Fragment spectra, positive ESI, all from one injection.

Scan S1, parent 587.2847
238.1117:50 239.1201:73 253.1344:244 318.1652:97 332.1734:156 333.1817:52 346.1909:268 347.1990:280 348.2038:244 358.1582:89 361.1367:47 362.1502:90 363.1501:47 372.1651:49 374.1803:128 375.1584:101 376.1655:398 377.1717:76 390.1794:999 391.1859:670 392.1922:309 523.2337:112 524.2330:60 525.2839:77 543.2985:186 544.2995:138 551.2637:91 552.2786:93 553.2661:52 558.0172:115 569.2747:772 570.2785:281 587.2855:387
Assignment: Ion C33H39N4O6+, likely [M+H]+ of C33H38N4O6; structure open. Likely class: Tetrapyrroles and derivatives. It comes off at 7.0 min.
Assigned peaks: 253.1344 = C16H17N2O+; 318.1652 = C13H24N3O6+; 332.1734 = C18H24N2O4+•; 333.1817 = C18H25N2O4+; 346.1909 = C22H24N3O+; 347.1990 = C22H25N3O+•; 348.2038 = C19H28N2O4+•; 362.1502 = C21H20N3O3+; 363.1501 = C25H19N2O+; 375.1584 = C24H23O4+; 376.1655 = C22H22N3O3+; 390.1794 = C20H26N2O6+•; 391.1859 = C20H27N2O6+; 523.2337 = C31H31N4O4+ (C2H8O2 lost); 543.2985 = C32H39N4O4+ (CO2 lost); 551.2637 = C33H35N4O4+ (2 H2O lost); 569.2747 = C33H37N4O5+ (H2O lost); 587.2855 = C33H39N4O6+ precursor

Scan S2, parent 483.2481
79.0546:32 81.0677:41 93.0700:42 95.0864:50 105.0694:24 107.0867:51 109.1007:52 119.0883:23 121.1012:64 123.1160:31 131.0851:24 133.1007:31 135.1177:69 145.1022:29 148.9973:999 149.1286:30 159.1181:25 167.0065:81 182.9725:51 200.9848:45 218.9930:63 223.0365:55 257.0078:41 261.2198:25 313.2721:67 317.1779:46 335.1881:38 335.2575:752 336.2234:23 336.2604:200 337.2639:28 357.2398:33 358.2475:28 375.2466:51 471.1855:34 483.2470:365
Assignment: Ion C23H41NaO7P+, likely [M+Na]+ of C23H41O7P; structure open. Likely class: Glycerophospholipids. It comes off at 7.1 min.
Candidates for C23H41O7P [M+Na]+, with the chance of each: CCC=CCC=CCC=CCCCCCCCC(=O)OCC(O)COP(=O)(O)OCC: 43%; CCC=CCC=CCC=CCCCCCCCC(=O)OC(CO)COP(=O)(O)OCC (in silico): 3%; other: 54%
Assigned peaks: 93.0700 = C7H9+; 95.0864 = C7H11+; 109.1007 = C8H13+; 121.1012 = C9H13+; 135.1177 = C10H15+; 148.9973 = C2H7NaO4P+; 483.2470 = C23H41NaO7P+ precursor

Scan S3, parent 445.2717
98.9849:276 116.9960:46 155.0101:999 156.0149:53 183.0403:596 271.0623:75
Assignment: Ion formula C23H42O6P+; adduct and structure open. This ion alone may not settle the call. It comes off at 7.5 min.
Assigned peaks: 98.9849 = H4O4P+; 155.0101 = C3H8O5P+

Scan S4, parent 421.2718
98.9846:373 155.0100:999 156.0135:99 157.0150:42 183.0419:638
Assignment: Ion formula C21H42O6P+; adduct and structure open. This ion alone may not settle the call. It comes off at 7.9 min.
Assigned peaks: 98.9846 = H4O4P+; 155.0100 = C3H8O5P+; 183.0419 = C5H12O5P+

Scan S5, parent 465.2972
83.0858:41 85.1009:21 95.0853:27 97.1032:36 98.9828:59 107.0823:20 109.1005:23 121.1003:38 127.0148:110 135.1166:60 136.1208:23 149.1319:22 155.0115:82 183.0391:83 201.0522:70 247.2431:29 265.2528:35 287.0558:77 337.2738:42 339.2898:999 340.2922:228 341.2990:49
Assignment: Ion C23H46O7P+, likely [M+H]+ of C23H45O7P; structure open. Likely class: Glycerophospholipids. It comes off at 8.0 min.
Candidates for C23H45O7P [M+H]+, with the chance of each: CCCCCCCCC=CCCCCCCCC(=O)OCC(O)COP(=O)(O)OCC: 48%; CCCCCCCCC=CCCCCCCCC(=O)OCC(O)COP(=O)(OC)OC: 19%; other: 33%
Assigned peaks: 83.0858 = C6H11+; 127.0148 = C2H8O4P+; 135.1166 = C10H15+; 155.0115 = C3H8O5P+; 201.0522 = C5H14O6P+; 337.2738 = C21H37O3+; 339.2898 = C21H39O3+

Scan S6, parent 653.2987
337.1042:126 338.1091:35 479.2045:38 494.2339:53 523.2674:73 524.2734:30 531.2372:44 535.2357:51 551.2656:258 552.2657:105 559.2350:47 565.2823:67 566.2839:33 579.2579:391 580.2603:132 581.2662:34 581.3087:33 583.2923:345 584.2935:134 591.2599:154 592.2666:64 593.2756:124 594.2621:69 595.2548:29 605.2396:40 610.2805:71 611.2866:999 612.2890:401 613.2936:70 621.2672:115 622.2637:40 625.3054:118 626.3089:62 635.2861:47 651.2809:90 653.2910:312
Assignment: Formula C35H37FN8O4 ([M+H]+), rings plus double bonds: 21. No structure assigned. It comes off at 8.3 min.
Assigned peaks: 579.2579 = C32H33N7O4+•; 591.2599 = C33H33N7O4+•; 592.2666 = C33H34N7O4+ (C2H4FN lost); 593.2756 = C33H35N7O4+•; 594.2621 = C33H33FN7O3+ (C2H5NO lost); 611.2866 = C33H36FN8O3+ (C2H2O lost); 625.3054 = C34H38FN8O3+ (CO lost)

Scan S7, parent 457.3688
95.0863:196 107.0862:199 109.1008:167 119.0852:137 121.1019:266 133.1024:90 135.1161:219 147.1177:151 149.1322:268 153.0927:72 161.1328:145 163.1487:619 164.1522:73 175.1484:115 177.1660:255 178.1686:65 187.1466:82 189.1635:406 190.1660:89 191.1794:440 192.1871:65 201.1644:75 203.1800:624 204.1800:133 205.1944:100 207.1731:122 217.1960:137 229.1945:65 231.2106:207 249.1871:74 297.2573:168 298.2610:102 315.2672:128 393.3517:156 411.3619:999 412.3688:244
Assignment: Ion C30H49O3+, likely [M+H]+ of C30H48O3; structure open. Likely class: Prenol lipids. It comes off at 8.4 min.
Candidates for C30H48O3 [M+H]+, with the chance of each: Oleanolic acid, CC1(C)CCC2(C(=O)O)CCC3(C)C(=CCC4C5(C)CCC(O)C(C)(C)C5CCC43C)C2C1: 30%; Ursolic acid, CC1CCC2(C(=O)O)CCC3(C)C(=CCC4C5(C)CCC(O)C(C)(C)C5CCC43C)C2C1C: 15%; CC(C)=C1CCC2(C(=O)O)CCC3(C)C(CCC4C5(C)CCC(O)C(C)(C)C5CCC43C)C12: 8%; 28-oxoallobetulin, CC1(C)CCC23CCC4(C)C(CCC5C6(C)CCC(O)C(C)(C)C6CCC54C)C2C1OC3=O: 4%; Maprounic acid, CC1(C)CCC2(C(=O)O)CC=C3C(C)(CCC4C3(C)CCC3C(C)(C)C(O)CCC43C)C2C1: 3%; other: 40%
Assigned peaks: 95.0863 = C7H11+; 107.0862 = C8H11+; 109.1008 = C8H13+; 119.0852 = C9H11+; 121.1019 = C9H13+; 135.1161 = C10H15+; 147.1177 = C11H15+; 149.1322 = C11H17+; 161.1328 = C12H17+; 163.1487 = C12H19+; 175.1484 = C13H19+; 189.1635 = C14H21+; 191.1794 = C14H23+; 201.1644 = C15H21+; 203.1800 = C15H23+; 205.1944 = C15H25+; 217.1960 = C16H25+; 229.1945 = C17H25+; 231.2106 = C17H27+; 297.2573 = C22H33+; 315.2672 = C22H35O+; 393.3517 = C29H45+ (CH2O2 + H2O lost); 411.3619 = C29H47O+ (CH2O2 lost); 412.3688 = C29H48O+•

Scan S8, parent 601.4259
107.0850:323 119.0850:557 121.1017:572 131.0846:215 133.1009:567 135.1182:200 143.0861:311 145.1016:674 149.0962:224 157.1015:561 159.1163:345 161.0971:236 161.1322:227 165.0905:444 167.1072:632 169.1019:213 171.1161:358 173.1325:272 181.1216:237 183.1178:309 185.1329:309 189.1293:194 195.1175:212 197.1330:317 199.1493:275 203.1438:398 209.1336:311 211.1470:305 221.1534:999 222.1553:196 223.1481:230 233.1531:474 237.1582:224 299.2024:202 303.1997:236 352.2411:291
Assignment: Ion formula C40H57O4+; adduct and structure open. Likely class: Prenol lipids. It comes off at 8.4 min.
Assigned peaks: 107.0850 = C8H11+; 119.0850 = C9H11+; 121.1017 = C9H13+; 133.1009 = C10H13+; 143.0861 = C11H11+; 145.1016 = C11H13+; 149.0962 = C10H13O+; 157.1015 = C12H13+; 159.1163 = C12H15+; 161.0971 = C11H13O+; 161.1322 = C12H17+; 165.0905 = C10H13O2+; 167.1072 = C10H15O2+; 169.1019 = C13H13+; 171.1161 = C13H15+; 173.1325 = C13H17+; 181.1216 = C11H17O2+; 183.1178 = C14H15+; 185.1329 = C14H17+; 195.1175 = C15H15+; 197.1330 = C15H17+; 203.1438 = C14H19O+; 209.1336 = C16H17+; 221.1534 = C14H21O2+; 223.1481 = C17H19+; 233.1531 = C15H21O2+; 352.2411 = C24H32O2+•

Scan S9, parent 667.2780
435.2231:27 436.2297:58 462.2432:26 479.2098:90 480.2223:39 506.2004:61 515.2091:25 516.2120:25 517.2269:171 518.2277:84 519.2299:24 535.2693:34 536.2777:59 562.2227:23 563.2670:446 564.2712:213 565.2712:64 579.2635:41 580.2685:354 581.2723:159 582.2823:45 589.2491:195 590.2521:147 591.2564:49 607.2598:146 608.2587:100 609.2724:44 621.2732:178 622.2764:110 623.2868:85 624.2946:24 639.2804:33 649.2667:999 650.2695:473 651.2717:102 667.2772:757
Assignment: Ion C37H39N4O8+, likely [M+H]+ of C37H38N4O8; structure open. Likely class: Tetrapyrroles and derivatives. It comes off at 8.8 min.
Candidates for C37H38N4O8 [M+H]+, with the chance of each: C=CC1=C(C)C2=NC1=CC1=NC(=C(CC)C1=CO)C=C1N=C3C(=C1C)C(=O)OC(O)(C(=O)OC)C3=C1NC(=C2)C(C)C1CCC(=O)OCC: 13%; other: 87%
Assigned peaks: 517.2269 = C34H31NO4+•; 579.2635 = C34H35N4O5+ (C3H4O3 lost); 609.2724 = C35H37N4O6+ (C2H2O2 lost); 621.2732 = C36H37N4O6+ (CH2O2 lost); 622.2764 = C36H38N4O6+•; 623.2868 = C36H39N4O6+ (CO2 lost); 649.2667 = C37H37N4O7+ (H2O lost); 667.2772 = C37H39N4O8+ precursor

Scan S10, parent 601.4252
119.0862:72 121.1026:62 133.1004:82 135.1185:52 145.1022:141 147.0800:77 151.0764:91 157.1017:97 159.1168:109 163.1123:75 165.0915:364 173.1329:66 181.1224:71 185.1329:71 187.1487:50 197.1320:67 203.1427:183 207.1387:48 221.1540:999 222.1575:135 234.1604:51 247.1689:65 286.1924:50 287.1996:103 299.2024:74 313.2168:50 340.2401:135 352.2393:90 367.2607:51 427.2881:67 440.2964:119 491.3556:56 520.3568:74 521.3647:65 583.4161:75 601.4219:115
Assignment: Ion formula C40H57O4+; adduct and structure open. Likely class: Prenol lipids. It comes off at 9.1 min.
Assigned peaks: 119.0862 = C9H11+; 133.1004 = C10H13+; 145.1022 = C11H13+; 147.0800 = C10H11O+; 151.0764 = C9H11O2+; 157.1017 = C12H13+; 159.1168 = C12H15+; 163.1123 = C11H15O+; 165.0915 = C10H13O2+; 173.1329 = C13H17+; 181.1224 = C11H17O2+; 185.1329 = C14H17+; 187.1487 = C14H19+; 197.1320 = C15H17+; 203.1427 = C14H19O+; 207.1387 = C13H19O2+; 221.1540 = C14H21O2+; 247.1689 = C16H23O2+; 287.1996 = C19H27O2+; 313.2168 = C21H29O2+; 340.2401 = C23H32O2+•; 521.3647 = C34H49O4+ (C6H8 lost); 583.4161 = C40H55O3+ (H2O lost); 601.4219 = C40H57O4+ precursor

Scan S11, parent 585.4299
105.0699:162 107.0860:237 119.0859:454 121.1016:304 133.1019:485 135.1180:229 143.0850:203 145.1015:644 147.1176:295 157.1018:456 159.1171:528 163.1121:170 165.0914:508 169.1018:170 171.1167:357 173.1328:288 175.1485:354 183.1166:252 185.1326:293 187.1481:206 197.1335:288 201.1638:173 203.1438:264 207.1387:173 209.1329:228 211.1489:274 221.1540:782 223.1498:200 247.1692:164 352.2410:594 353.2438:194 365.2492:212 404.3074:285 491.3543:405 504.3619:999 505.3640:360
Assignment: Ion formula probably C40H57O3+. It comes off at 9.4 min.
Candidates for C40H56O3 [M+H]+, with the chance of each: Antheraxanthin, CC(C=CC=C(C)C=CC1=C(C)CC(O)CC1(C)C)=CC=CC=C(C)C=CC=C(C)C=CC12OC1(C)CC(O)CC2(C)C: 14%; capsanthin, CC(C=CC=C(C)C=CC(=O)C1(C)CC(O)CC1(C)C)=CC=CC=C(C)C=CC=C(C)C=CC1=C(C)CC(O)CC1(C)C: 8%; Flavoxanthin, CC(C=CC=C(C)C=CC1C(C)=CC(O)CC1(C)C)=CC=CC=C(C)C=CC=C(C)C1C=C2C(C)(C)CC(O)CC2(C)O1: 4%; other: 74%
Assigned peaks: 105.0699 = C8H9+; 107.0860 = C8H11+; 119.0859 = C9H11+; 121.1016 = C9H13+; 133.1019 = C10H13+; 135.1180 = C10H15+; 143.0850 = C11H11+; 145.1015 = C11H13+; 147.1176 = C11H15+; 157.1018 = C12H13+; 159.1171 = C12H15+; 163.1121 = C11H15O+; 165.0914 = C10H13O2+; 169.1018 = C13H13+; 171.1167 = C13H15+; 173.1328 = C13H17+; 175.1485 = C13H19+; 183.1166 = C14H15+; 185.1326 = C14H17+; 187.1481 = C14H19+; 197.1335 = C15H17+; 201.1638 = C15H21+; 203.1438 = C14H19O+; 207.1387 = C13H19O2+; 209.1329 = C16H17+; 211.1489 = C16H19+; 221.1540 = C14H21O2+; 247.1692 = C16H23O2+; 352.2410 = C24H32O2+•; 365.2492 = C25H33O2+; 404.3074 = C29H40O+•; 491.3543 = C33H47O3+ (C7H10 lost); 504.3619 = C34H48O3+•

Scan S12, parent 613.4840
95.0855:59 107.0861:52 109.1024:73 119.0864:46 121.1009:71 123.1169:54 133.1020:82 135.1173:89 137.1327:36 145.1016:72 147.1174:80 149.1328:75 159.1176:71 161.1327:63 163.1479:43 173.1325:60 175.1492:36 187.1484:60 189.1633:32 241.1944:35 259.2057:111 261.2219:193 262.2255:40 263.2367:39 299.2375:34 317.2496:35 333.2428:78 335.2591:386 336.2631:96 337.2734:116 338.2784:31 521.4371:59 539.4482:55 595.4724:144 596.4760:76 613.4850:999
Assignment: Ion formula C39H65O5+; adduct and structure open. Likely class: Glycerolipids. It comes off at 9.6 min.
Assigned peaks: 95.0855 = C7H11+; 107.0861 = C8H11+; 119.0864 = C9H11+; 121.1009 = C9H13+; 123.1169 = C9H15+; 133.1020 = C10H13+; 135.1173 = C10H15+; 137.1327 = C10H17+; 145.1016 = C11H13+; 147.1174 = C11H15+; 149.1328 = C11H17+; 159.1176 = C12H15+; 161.1327 = C12H17+; 163.1479 = C12H19+; 173.1325 = C13H17+; 175.1492 = C13H19+; 187.1484 = C14H19+; 189.1633 = C14H21+; 241.1944 = C18H25+; 259.2057 = C18H27O+; 261.2219 = C18H29O+; 263.2367 = C18H31O+; 299.2375 = C21H31O+; 333.2428 = C21H33O3+; 335.2591 = C21H35O3+; 337.2734 = C21H37O3+; 521.4371 = C36H57O2+ (C3H8O3 lost); 539.4482 = C36H59O3+ (C3H6O2 lost); 595.4724 = C39H63O4+ (H2O lost); 613.4850 = C39H65O5+ precursor

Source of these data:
Source given for the study: food metagenome
Mass spectrometer: maXis
Extract: ethanol-water (19:1)
Food category: food_source_plant
Material: Thyme
Setting: solid material, frozen
Method: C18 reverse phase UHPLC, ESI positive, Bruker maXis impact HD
Study: GFOP - Food - Beverage - Data set 1
